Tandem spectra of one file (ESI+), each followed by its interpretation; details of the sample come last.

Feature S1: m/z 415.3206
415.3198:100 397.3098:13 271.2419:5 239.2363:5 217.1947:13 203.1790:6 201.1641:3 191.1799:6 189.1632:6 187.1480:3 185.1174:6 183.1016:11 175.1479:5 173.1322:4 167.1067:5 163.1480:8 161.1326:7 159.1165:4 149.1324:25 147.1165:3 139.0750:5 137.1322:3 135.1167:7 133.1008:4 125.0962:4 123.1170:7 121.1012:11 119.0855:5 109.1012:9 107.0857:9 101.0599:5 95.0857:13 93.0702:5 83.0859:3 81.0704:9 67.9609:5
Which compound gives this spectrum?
The ion is C27H43O3+. Eluted at 992 s.
Peak formulas, by exact mass: 81.0704: C6H9+; 83.0859: C6H11+; 93.0702: C7H9+; 95.0857: C7H11+; 101.0599: C5H9O2+; 107.0857: C8H11+; 109.1012: C8H13+; 119.0855: C9H11+; 123.1170: C9H15+; 125.0962: C8H13O+; 133.1008: C10H13+; 135.1167: C10H15+; 137.1322: C10H17+; 139.0750: C8H11O2+; 147.1165: C11H15+; 149.1324: C11H17+; 159.1165: C12H15+; 161.1326: C12H17+; 163.1480: C12H19+; 167.1067: C10H15O2+; 173.1322: C13H17+; 175.1479: C13H19+; 183.1016: C10H15O3+; 185.1174: C10H17O3+; 187.1480: C14H19+; 189.1632: C14H21+; 191.1799: C14H23+; 201.1641: C15H21+; 203.1790: C15H23+; 217.1947: C16H25+ loss of C11H18O3; 239.2363: C16H31O+ loss of C11H12O2; 271.2419: C20H31+ loss of C7H12O3; 397.3098: C27H41O2+ loss of H2O; 415.3198: precursor

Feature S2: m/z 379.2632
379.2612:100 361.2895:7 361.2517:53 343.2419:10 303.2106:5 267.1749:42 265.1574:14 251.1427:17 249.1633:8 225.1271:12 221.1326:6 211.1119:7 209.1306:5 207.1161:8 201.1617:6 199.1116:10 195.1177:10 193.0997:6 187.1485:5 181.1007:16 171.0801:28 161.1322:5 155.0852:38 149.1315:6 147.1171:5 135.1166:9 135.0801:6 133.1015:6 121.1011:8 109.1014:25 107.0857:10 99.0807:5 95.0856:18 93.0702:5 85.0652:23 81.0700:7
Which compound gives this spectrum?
The ion is C26H35O2+. Eluted at 993 s.
Peak formulas, by exact mass: 81.0700: C6H9+; 85.0652: C5H9O+; 93.0702: C7H9+; 95.0856: C7H11+; 99.0807: C6H11O+; 107.0857: C8H11+; 109.1014: C8H13+; 133.1015: C10H13+; 135.0801: C9H11O+; 135.1166: C10H15+; 147.1171: C11H15+; 149.1315: C11H17+; 155.0852: C12H11+; 161.1322: C12H17+; 171.0801: C12H11O+; 181.1007: C14H13+ loss of C12H22O2; 187.1485: C14H19+ loss of C12H16O2; 195.1177: C15H15+ loss of C11H20O2; 199.1116: C14H15O+ loss of C12H20O; 207.1161: C16H15+ loss of C10H20O2; 211.1119: C15H15O+ loss of C11H20O; 221.1326: C17H17+ loss of C9H18O2; 225.1271: C16H17O+ loss of C10H18O; 249.1633: C19H21+ loss of C7H14O2; 251.1427: C18H19O+ loss of C8H16O; 267.1749: C19H23O+ loss of C7H12O; 303.2106: C23H27+ loss of C3H8O2; 343.2419: C26H31+ loss of 2 H2O; 361.2517: C26H33O+ loss of H2O; 379.2612: precursor

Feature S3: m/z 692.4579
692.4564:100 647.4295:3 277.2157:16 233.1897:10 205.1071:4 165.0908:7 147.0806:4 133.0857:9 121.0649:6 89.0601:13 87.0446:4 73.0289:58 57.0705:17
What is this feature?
Likely formula C35H62O12 ([M+NH4]+, ion C35H66NO12+). Class: Benzene and substituted derivatives. Eluted at 1001 s.
Candidates for C35H62O12 [M+NH4]+, with the chance of each: 15% CC(C)(C)CC(C)(C)c1ccc(OCCOCCOCCOCCOCCOCCOCCOCCOCCOCCOC=O)cc1 (in silico); 85% not listed
Peak formulas, by exact mass: 57.0705: C4H9+; 73.0289: C3H5O2+; 87.0446: C4H7O2+; 89.0601: C4H9O2+; 121.0649: C8H9O+; 133.0857: C6H13O3+; 147.0806: C10H11O+; 165.0908: C10H13O2+; 205.1071: C9H17O5+; 233.1897: C16H25O+; 277.2157: C18H29O2+; 692.4564: precursor

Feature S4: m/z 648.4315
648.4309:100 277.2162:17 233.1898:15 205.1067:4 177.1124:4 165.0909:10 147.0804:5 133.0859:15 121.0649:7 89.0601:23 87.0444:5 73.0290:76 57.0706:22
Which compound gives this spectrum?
Likely formula C33H58O11 ([M+NH4]+, ion C33H62NO11+). Class: Benzene and substituted derivatives. Eluted at 1004 s.
Candidates for C33H58O11 [M+NH4]+, with the chance of each: 16% CC(C)(C)CC(C)(C)c1ccc(OCCOCCOCCOCCOCCOCCOCCOCCOCCOC=O)cc1 (in silico); 84% not listed
Peak formulas, by exact mass: 57.0706: C4H9+; 73.0290: C3H5O2+; 87.0444: C4H7O2+; 89.0601: C4H9O2+; 121.0649: C8H9O+; 133.0859: C6H13O3+; 147.0804: C10H11O+; 165.0909: C10H13O2+; 177.1124: C8H17O4+; 205.1067: C9H17O5+; 233.1898: C16H25O+; 277.2162: C18H29O2+; 648.4309: precursor

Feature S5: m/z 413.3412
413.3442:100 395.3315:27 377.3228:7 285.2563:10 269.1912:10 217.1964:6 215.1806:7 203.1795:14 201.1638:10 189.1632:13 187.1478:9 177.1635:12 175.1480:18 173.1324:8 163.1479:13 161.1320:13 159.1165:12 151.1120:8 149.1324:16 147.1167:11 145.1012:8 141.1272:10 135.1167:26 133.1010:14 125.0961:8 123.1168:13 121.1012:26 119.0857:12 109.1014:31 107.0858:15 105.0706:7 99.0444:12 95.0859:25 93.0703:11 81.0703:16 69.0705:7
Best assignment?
Level 3: related to the [M+H-H2O]+ ion of 24(S)-hydroxycholesterol, CC(C)C(O)CCC(C)C1CCC2C3CC=C4CC(O)CCC4(C)C3CCC12C, with +CO (+27.9949 Da). Ion formula C28H45O2+. The scaffold is a hypothesis. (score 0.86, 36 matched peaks). Eluted at 1006 s.
Peak formulas, by exact mass: 69.0705: C5H9+; 81.0703: C6H9+; 93.0703: C7H9+; 95.0859: C7H11+; 99.0444: C5H7O2+; 105.0706: C8H9+; 107.0858: C8H11+; 109.1014: C8H13+; 119.0857: C9H11+; 123.1168: C9H15+; 125.0961: C8H13O+; 133.1010: C10H13+; 135.1167: C10H15+; 145.1012: C11H13+; 147.1167: C11H15+; 149.1324: C11H17+; 151.1120: C10H15O+; 159.1165: C12H15+; 161.1320: C12H17+; 163.1479: C12H19+; 173.1324: C13H17+; 175.1480: C13H19+; 177.1635: C13H21+; 187.1478: C14H19+; 189.1632: C14H21+; 201.1638: C15H21+; 203.1795: C15H23+; 395.3315: C28H43O+ loss of H2O; 413.3442: precursor

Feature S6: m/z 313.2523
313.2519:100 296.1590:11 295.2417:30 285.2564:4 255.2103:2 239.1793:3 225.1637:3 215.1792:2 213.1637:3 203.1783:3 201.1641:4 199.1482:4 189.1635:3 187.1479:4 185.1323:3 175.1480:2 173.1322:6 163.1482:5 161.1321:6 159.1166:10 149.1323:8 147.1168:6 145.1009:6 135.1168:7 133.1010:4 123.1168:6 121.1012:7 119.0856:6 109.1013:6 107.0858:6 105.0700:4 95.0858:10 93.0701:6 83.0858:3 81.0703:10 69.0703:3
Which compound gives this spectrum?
The ion is C22H33O+. Eluted at 1015 s.
Candidates, with the chance of each: 11% CC(C=O)C1CCC2C3=CC=C4CCCCC4(C)C3CCC21C as [M+H]+; 8% CC(C=O)C1CCC2C3CC=C4CC(O)CCC4(C)C3CCC12C as [M+H-H2O]+; 4% CC(=O)C1CCC2C3=CC=C4CC(C)CCC4(C)C3CCC12C as [M+H]+; 4% CC(=O)C1C(C)CC2C3CCC4CC=CCC4(C)C3=CCC21C as [M+H]+; 73% not listed
Peak formulas, by exact mass: 69.0703: C5H9+; 81.0703: C6H9+; 83.0858: C6H11+; 93.0701: C7H9+; 95.0858: C7H11+; 105.0700: C8H9+; 107.0858: C8H11+; 109.1013: C8H13+; 119.0856: C9H11+ loss of C13H22O; 123.1168: C9H15+ loss of C13H18O; 133.1010: C10H13+ loss of C12H20O; 135.1168: C10H15+ loss of C12H18O; 145.1009: C11H13+ loss of C11H20O; 147.1168: C11H15+ loss of C11H18O; 149.1323: C11H17+ loss of C11H16O; 159.1166: C12H15+ loss of C10H18O; 161.1321: C12H17+ loss of C10H16O; 163.1482: C12H19+ loss of C10H14O; 173.1322: C13H17+ loss of C9H16O; 175.1480: C13H19+ loss of C9H14O; 185.1323: C14H17+ loss of C8H16O; 187.1479: C14H19+ loss of C8H14O; 189.1635: C14H21+ loss of C8H12O; 199.1482: C15H19+ loss of C7H14O; 201.1641: C15H21+ loss of C7H12O; 213.1637: C16H21+ loss of C6H12O; 215.1792: C16H23+ loss of C6H10O; 225.1637: C17H21+ loss of C5H12O; 239.1793: C18H23+ loss of C4H10O; 255.2103: C19H27+ loss of C3H6O; 295.2417: C22H31+ loss of H2O; 313.2519: precursor

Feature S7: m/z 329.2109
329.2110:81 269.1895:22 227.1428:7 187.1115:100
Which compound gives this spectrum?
The ion is C21H29O3+. Class: Prenol lipids. Eluted at 1017 s.
Peak formulas, by exact mass: 187.1115: C13H15O+ loss of C8H14O2; 227.1428: C16H19O+ loss of C5H10O2; 269.1895: C19H25O+ loss of C2H4O2; 329.2110: precursor

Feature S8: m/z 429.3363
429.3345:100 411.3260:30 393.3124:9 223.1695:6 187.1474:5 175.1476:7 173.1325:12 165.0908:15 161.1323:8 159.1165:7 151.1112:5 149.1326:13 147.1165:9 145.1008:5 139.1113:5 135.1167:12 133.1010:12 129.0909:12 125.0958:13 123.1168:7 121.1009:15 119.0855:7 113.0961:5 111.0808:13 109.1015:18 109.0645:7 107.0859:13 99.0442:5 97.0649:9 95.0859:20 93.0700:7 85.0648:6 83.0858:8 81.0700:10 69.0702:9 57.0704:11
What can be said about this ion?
The ion is C28H45O3+. Eluted at 1018 s.
Candidates, with the chance of each: 27% Ergosterol peroxide, CC(C)C(C)C=CC(C)C1CCC2C1(C)CCC1C23C=CC2(CC(O)CCC12C)OO3 as [M+H]+; 10% C=C1CCC(O)CC1=CC=C1CCCC2(C)C1CCC2C(C)C=CC(C)(O)C(C)(C)O as [M+H]+; 8% CC(CCC(=O)OC(C)(C)C)C1CCC2C3C(=O)CC4CC(O)CCC4(C)C3CCC12C as [M+H-H2O]+; 55% not listed
Peak formulas, by exact mass: 57.0704: C4H9+; 69.0702: C5H9+; 81.0700: C6H9+; 83.0858: C6H11+; 85.0648: C5H9O+; 93.0700: C7H9+; 95.0859: C7H11+; 97.0649: C6H9O+; 99.0442: C5H7O2+; 107.0859: C8H11+; 109.0645: C7H9O+; 109.1015: C8H13+; 111.0808: C7H11O+; 113.0961: C7H13O+; 119.0855: C9H11+; 123.1168: C9H15+; 125.0958: C8H13O+; 129.0909: C7H13O2+; 133.1010: C10H13+; 135.1167: C10H15+; 139.1113: C9H15O+; 145.1008: C11H13+; 147.1165: C11H15+; 149.1326: C11H17+; 151.1112: C10H15O+; 159.1165: C12H15+; 161.1323: C12H17+; 165.0908: C10H13O2+; 173.1325: C13H17+; 175.1476: C13H19+; 187.1474: C14H19+; 223.1695: C14H23O2+; 411.3260: C28H43O2+ loss of H2O; 429.3345: precursor

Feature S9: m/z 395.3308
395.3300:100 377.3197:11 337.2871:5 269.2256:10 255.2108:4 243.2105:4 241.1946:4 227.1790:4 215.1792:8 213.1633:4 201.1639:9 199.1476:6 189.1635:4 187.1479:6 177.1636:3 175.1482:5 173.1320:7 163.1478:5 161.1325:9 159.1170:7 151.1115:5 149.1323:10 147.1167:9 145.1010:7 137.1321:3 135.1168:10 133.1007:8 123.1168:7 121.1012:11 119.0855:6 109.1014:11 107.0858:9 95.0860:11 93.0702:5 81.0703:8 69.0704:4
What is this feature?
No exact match. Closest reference: 24-oxocholesterol (LMST01010133), CC(C)C(=O)CCC(C)C1CCC2C3CC=C4CC(O)CCC4(C)C3CCC12C ([M+H-H2O]+ 383.3308), shifted by +12.0000 (+C). That gives C28H43O+. The formula is firmer than the structure. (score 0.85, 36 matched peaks). Eluted at 1025 s.
Peak formulas, by exact mass: 69.0704: C5H9+; 81.0703: C6H9+; 93.0702: C7H9+; 95.0860: C7H11+; 107.0858: C8H11+; 109.1014: C8H13+; 119.0855: C9H11+; 123.1168: C9H15+; 133.1007: C10H13+; 135.1168: C10H15+; 137.1321: C10H17+; 145.1010: C11H13+; 147.1167: C11H15+; 149.1323: C11H17+; 151.1115: C10H15O+; 159.1170: C12H15+; 161.1325: C12H17+; 163.1478: C12H19+; 173.1320: C13H17+; 175.1482: C13H19+; 177.1636: C13H21+; 187.1479: C14H19+; 189.1635: C14H21+; 199.1476: C15H19+ loss of C13H24O; 201.1639: C15H21+ loss of C13H22O; 213.1633: C16H21+ loss of C12H22O; 215.1792: C16H23+ loss of C12H20O; 227.1790: C17H23+ loss of C11H20O; 241.1946: C18H25+ loss of C10H18O; 243.2105: C18H27+ loss of C10H16O; 255.2108: C19H27+ loss of C9H16O; 377.3197: C28H41+ loss of H2O; 395.3300: precursor

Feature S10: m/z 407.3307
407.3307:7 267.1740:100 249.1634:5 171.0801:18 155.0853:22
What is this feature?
Tentative composition C29H43O+. Eluted at 1037 s.
Peak formulas, by exact mass: 155.0853: C12H11+; 171.0801: C12H11O+; 249.1634: C19H21+ loss of C10H22O; 267.1740: C19H23O+ loss of C10H20; 407.3307: precursor

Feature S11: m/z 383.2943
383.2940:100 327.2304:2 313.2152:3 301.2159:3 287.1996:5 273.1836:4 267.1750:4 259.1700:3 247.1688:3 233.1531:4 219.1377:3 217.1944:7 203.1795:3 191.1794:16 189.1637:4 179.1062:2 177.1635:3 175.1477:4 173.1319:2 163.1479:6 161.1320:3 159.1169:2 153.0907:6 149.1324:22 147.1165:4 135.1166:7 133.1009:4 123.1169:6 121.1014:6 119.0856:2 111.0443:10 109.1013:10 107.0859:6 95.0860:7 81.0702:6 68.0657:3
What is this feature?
The ion is C26H39O2+. Class: Prenol lipids. Eluted at 1038 s.
Peak formulas, by exact mass: 81.0702: C6H9+; 95.0860: C7H11+; 107.0859: C8H11+; 109.1013: C8H13+; 111.0443: C6H7O2+; 119.0856: C9H11+; 123.1169: C9H15+; 133.1009: C10H13+; 135.1166: C10H15+; 147.1165: C11H15+; 149.1324: C11H17+; 153.0907: C9H13O2+; 159.1169: C12H15+; 161.1320: C12H17+; 163.1479: C12H19+; 173.1319: C13H17+; 175.1477: C13H19+; 177.1635: C13H21+; 179.1062: C11H15O2+; 189.1637: C14H21+ loss of C12H18O2; 191.1794: C14H23+ loss of C12H16O2; 203.1795: C15H23+ loss of C11H16O2; 217.1944: C16H25+ loss of C10H14O2; 219.1377: C14H19O2+ loss of C12H20; 233.1531: C15H21O2+ loss of C11H18; 247.1688: C16H23O2+ loss of C10H16; 259.1700: C17H23O2+ loss of C9H16; 267.1750: C19H23O+ loss of C7H16O; 287.1996: C19H27O2+ loss of C7H12; 301.2159: C20H29O2+ loss of C6H10; 313.2152: C21H29O2+ loss of C5H10; 383.2940: precursor

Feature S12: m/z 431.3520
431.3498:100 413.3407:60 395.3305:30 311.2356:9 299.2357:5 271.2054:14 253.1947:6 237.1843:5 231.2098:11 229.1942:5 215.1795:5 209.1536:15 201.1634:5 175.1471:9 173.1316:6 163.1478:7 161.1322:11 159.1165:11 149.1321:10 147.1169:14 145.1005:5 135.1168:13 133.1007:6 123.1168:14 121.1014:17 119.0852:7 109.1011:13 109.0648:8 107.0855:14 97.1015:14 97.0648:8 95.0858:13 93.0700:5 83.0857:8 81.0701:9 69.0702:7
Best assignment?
The ion is C28H47O3+. Class: Steroids and steroid derivatives. Eluted at 1040 s.
Peak formulas, by exact mass: 69.0702: C5H9+; 81.0701: C6H9+; 83.0857: C6H11+; 93.0700: C7H9+; 95.0858: C7H11+; 97.0648: C6H9O+; 97.1015: C7H13+; 107.0855: C8H11+; 109.0648: C7H9O+; 109.1011: C8H13+; 119.0852: C9H11+; 123.1168: C9H15+; 133.1007: C10H13+; 135.1168: C10H15+; 145.1005: C11H13+; 147.1169: C11H15+; 149.1321: C11H17+; 159.1165: C12H15+; 161.1322: C12H17+; 163.1478: C12H19+; 173.1316: C13H17+; 201.1634: C15H21+; 209.1536: C13H21O2+; 215.1795: C16H23+; 229.1942: C17H25+; 231.2098: C17H27+; 237.1843: C15H25O2+ loss of C13H22O; 271.2054: C19H27O+ loss of C9H20O2; 395.3305: C28H43O+ loss of 2 H2O; 413.3407: C28H45O2+ loss of H2O; 431.3498: precursor

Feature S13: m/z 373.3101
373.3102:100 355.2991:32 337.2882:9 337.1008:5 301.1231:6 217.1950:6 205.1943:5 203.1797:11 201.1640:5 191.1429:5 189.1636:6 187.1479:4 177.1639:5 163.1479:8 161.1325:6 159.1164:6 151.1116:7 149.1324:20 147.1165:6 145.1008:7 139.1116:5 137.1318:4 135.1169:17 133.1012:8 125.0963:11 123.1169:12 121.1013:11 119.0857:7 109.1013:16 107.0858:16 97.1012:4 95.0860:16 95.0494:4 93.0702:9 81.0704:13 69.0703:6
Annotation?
The ion is C25H41O2+. Eluted at 1044 s.
Peak formulas, by exact mass: 69.0703: C5H9+; 81.0704: C6H9+; 93.0702: C7H9+; 95.0494: C6H7O+; 95.0860: C7H11+; 97.1012: C7H13+; 107.0858: C8H11+; 109.1013: C8H13+; 119.0857: C9H11+; 123.1169: C9H15+; 125.0963: C8H13O+; 133.1012: C10H13+; 135.1169: C10H15+; 137.1318: C10H17+; 139.1116: C9H15O+; 145.1008: C11H13+; 147.1165: C11H15+; 149.1324: C11H17+; 151.1116: C10H15O+; 159.1164: C12H15+; 161.1325: C12H17+; 163.1479: C12H19+; 177.1639: C13H21+ loss of C12H20O2; 187.1479: C14H19+ loss of C11H22O2; 189.1636: C14H21+ loss of C11H20O2; 191.1429: C13H19O+ loss of C12H22O; 201.1640: C15H21+ loss of C10H20O2; 203.1797: C15H23+ loss of C10H18O2; 205.1943: C15H25+ loss of C10H16O2; 217.1950: C16H25+ loss of C9H16O2; 337.2882: C25H37+ loss of 2 H2O; 355.2991: C25H39O+ loss of H2O; 373.3102: precursor

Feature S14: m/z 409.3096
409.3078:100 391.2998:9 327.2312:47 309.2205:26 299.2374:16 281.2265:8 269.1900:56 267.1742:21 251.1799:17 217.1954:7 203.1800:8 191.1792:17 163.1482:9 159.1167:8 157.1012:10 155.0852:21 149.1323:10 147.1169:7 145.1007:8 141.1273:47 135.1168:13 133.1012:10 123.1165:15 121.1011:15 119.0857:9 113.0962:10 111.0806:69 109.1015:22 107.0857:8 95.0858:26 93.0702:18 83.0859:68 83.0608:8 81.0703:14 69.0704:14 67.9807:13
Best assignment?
The ion is C28H41O2+. Class: Steroids and steroid derivatives. Eluted at 1045 s.
Peak formulas, by exact mass: 69.0704: C5H9+; 81.0703: C6H9+; 83.0859: C6H11+; 93.0702: C7H9+; 95.0858: C7H11+; 107.0857: C8H11+; 109.1015: C8H13+; 111.0806: C7H11O+; 113.0962: C7H13O+; 119.0857: C9H11+; 123.1165: C9H15+; 133.1012: C10H13+; 135.1168: C10H15+; 141.1273: C9H17O+; 145.1007: C11H13+; 147.1169: C11H15+; 149.1323: C11H17+; 155.0852: C12H11+; 157.1012: C12H13+; 159.1167: C12H15+; 163.1482: C12H19+; 191.1792: C14H23+; 203.1800: C15H23+; 217.1954: C16H25+ loss of C12H16O2; 251.1799: C19H23+ loss of C9H18O2; 267.1742: C19H23O+ loss of C9H18O; 269.1900: C19H25O+ loss of C9H16O; 281.2265: C21H29+ loss of C7H12O2; 299.2374: C21H31O+ loss of C7H10O; 309.2205: C22H29O+ loss of C6H12O; 327.2312: C22H31O2+ loss of C6H10; 391.2998: C28H39O+ loss of H2O; 409.3078: precursor

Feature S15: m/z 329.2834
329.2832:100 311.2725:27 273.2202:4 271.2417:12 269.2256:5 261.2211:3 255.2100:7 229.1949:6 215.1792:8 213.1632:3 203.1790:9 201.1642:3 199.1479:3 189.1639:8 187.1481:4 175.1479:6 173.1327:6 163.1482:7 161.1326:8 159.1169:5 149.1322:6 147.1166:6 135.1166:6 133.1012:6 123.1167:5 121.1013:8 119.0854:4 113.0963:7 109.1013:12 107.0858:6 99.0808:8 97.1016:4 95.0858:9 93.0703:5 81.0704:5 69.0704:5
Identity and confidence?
The ion is C23H37O+. Eluted at 1055 s.
Peak formulas, by exact mass: 69.0704: C5H9+; 81.0704: C6H9+; 93.0703: C7H9+; 95.0858: C7H11+; 97.1016: C7H13+; 99.0808: C6H11O+; 107.0858: C8H11+; 109.1013: C8H13+; 113.0963: C7H13O+; 119.0854: C9H11+; 123.1167: C9H15+; 133.1012: C10H13+ loss of C13H24O; 135.1166: C10H15+ loss of C13H22O; 147.1166: C11H15+ loss of C12H22O; 149.1322: C11H17+ loss of C12H20O; 159.1169: C12H15+ loss of C11H22O; 161.1326: C12H17+ loss of C11H20O; 163.1482: C12H19+ loss of C11H18O; 173.1327: C13H17+ loss of C10H20O; 175.1479: C13H19+ loss of C10H18O; 187.1481: C14H19+ loss of C9H18O; 189.1639: C14H21+ loss of C9H16O; 199.1479: C15H19+ loss of C8H18O; 201.1642: C15H21+ loss of C8H16O; 203.1790: C15H23+ loss of C8H14O; 213.1632: C16H21+ loss of C7H16O; 215.1792: C16H23+ loss of C7H14O; 229.1949: C17H25+ loss of C6H12O; 255.2100: C19H27+ loss of C4H10O; 261.2211: C18H29O+ loss of C5H8; 269.2256: C20H29+ loss of C3H8O; 271.2417: C20H31+ loss of C3H6O; 311.2725: C23H35+ loss of H2O; 329.2832: precursor

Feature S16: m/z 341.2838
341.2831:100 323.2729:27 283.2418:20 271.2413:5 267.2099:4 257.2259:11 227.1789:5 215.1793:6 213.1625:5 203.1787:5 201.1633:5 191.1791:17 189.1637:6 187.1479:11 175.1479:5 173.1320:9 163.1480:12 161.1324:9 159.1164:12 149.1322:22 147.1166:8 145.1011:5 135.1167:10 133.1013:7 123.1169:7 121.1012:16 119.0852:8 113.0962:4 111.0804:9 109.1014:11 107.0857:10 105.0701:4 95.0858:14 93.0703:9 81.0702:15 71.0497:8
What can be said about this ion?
The ion is C24H37O+. Eluted at 1062 s.
Peak formulas, by exact mass: 71.0497: C4H7O+; 81.0702: C6H9+; 93.0703: C7H9+; 95.0858: C7H11+; 105.0701: C8H9+; 107.0857: C8H11+; 109.1014: C8H13+; 111.0804: C7H11O+; 113.0962: C7H13O+; 119.0852: C9H11+; 123.1169: C9H15+; 133.1013: C10H13+; 135.1167: C10H15+; 145.1011: C11H13+ loss of C13H24O; 147.1166: C11H15+ loss of C13H22O; 149.1322: C11H17+ loss of C13H20O; 159.1164: C12H15+ loss of C12H22O; 161.1324: C12H17+ loss of C12H20O; 163.1480: C12H19+ loss of C12H18O; 173.1320: C13H17+ loss of C11H20O; 175.1479: C13H19+ loss of C11H18O; 187.1479: C14H19+ loss of C10H18O; 189.1637: C14H21+ loss of C10H16O; 191.1791: C14H23+ loss of C10H14O; 201.1633: C15H21+ loss of C9H16O; 203.1787: C15H23+ loss of C9H14O; 215.1793: C16H23+ loss of C8H14O; 227.1789: C17H23+ loss of C7H14O; 257.2259: C19H29+ loss of C5H8O; 267.2099: C20H27+ loss of C4H10O; 271.2413: C20H31+ loss of C4H6O; 283.2418: C21H31+ loss of C3H6O; 323.2729: C24H35+ loss of H2O; 341.2831: precursor

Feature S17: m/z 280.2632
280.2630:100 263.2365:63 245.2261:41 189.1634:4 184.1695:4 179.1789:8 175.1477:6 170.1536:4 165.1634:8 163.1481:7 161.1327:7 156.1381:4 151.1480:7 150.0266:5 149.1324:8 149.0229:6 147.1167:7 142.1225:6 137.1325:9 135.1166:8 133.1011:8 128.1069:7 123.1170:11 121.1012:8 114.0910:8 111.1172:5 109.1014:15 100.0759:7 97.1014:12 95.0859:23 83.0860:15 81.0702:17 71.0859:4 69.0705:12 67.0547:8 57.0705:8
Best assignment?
The ion is C18H34NO+. Eluted at 1068 s.
Peak formulas, by exact mass: 57.0705: C4H9+; 67.0547: C5H7+; 69.0705: C5H9+; 71.0859: C5H11+; 81.0702: C6H9+ loss of C12H25NO; 83.0860: C6H11+ loss of C12H23NO; 95.0859: C7H11+ loss of C11H23NO; 97.1014: C7H13+ loss of C11H21NO; 100.0759: C5H10NO+ loss of C13H24; 109.1014: C8H13+ loss of C10H21NO; 111.1172: C8H15+ loss of C10H19NO; 114.0910: C6H12NO+ loss of C12H22; 123.1170: C9H15+ loss of C9H19NO; 128.1069: C7H14NO+ loss of C11H20; 133.1011: C10H13+ loss of C8H21NO; 135.1166: C10H15+ loss of C8H19NO; 137.1325: C10H17+ loss of C8H17NO; 142.1225: C8H16NO+ loss of C10H18; 147.1167: C11H15+ loss of C7H19NO; 149.1324: C11H17+ loss of C7H17NO; 151.1480: C11H19+ loss of C7H15NO; 156.1381: C9H18NO+ loss of C9H16; 163.1481: C12H19+ loss of C6H15NO; 165.1634: C12H21+ loss of C6H13NO; 170.1536: C10H20NO+ loss of C8H14; 179.1789: C13H23+ loss of C5H11NO; 184.1695: C11H22NO+ loss of C7H12; 245.2261: C18H29+ loss of H2O + NH3; 263.2365: C18H31O+ loss of NH3; 280.2630: precursor

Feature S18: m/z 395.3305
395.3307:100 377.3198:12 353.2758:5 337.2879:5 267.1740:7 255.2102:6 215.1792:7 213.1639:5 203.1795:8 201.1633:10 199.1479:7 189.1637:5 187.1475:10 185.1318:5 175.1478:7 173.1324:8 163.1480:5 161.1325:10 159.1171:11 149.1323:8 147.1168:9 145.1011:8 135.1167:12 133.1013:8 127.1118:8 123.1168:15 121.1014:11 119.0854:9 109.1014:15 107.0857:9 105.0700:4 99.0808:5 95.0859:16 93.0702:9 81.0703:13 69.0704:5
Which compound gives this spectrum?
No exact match. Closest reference: 24-oxocholesterol (LMST01010133), CC(C)C(=O)CCC(C)C1CCC2C3CC=C4CC(O)CCC4(C)C3CCC12C ([M+H-H2O]+ 383.3308), shifted by +12.0000 (+C). Ion formula C28H43O+. The scaffold is a hypothesis. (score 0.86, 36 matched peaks). Eluted at 1071 s.
Peak formulas, by exact mass: 69.0704: C5H9+; 81.0703: C6H9+; 93.0702: C7H9+; 95.0859: C7H11+; 105.0700: C8H9+; 107.0857: C8H11+; 109.1014: C8H13+; 119.0854: C9H11+; 123.1168: C9H15+; 127.1118: C8H15O+; 133.1013: C10H13+; 135.1167: C10H15+; 145.1011: C11H13+; 147.1168: C11H15+; 149.1323: C11H17+; 159.1171: C12H15+; 161.1325: C12H17+; 163.1480: C12H19+; 173.1324: C13H17+; 175.1478: C13H19+; 185.1318: C14H17+; 187.1475: C14H19+; 189.1637: C14H21+; 199.1479: C15H19+ loss of C13H24O; 201.1633: C15H21+ loss of C13H22O; 203.1795: C15H23+ loss of C13H20O; 213.1639: C16H21+ loss of C12H22O; 215.1792: C16H23+ loss of C12H20O; 255.2102: C19H27+ loss of C9H16O; 377.3198: C28H41+ loss of H2O; 395.3307: precursor

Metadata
Species: Solanum capsicoides
Acquired on: Q Exactive Plus
Study design: Herbarium leaf specimens from 15 Solanum species were profiled by untargeted LC-MS/MS. The design is a survey of species chemistry, with no treatment groups.
Preparation in this study: Herbarium plant material extracted; LC-MS/MS on Q Exactive Plus in positive mode.
Material: herbarium plant specimen
Method: positive mode, Q Exactive Plus
Dataset: RFA Herbarium Solanum samples 2018
Accession: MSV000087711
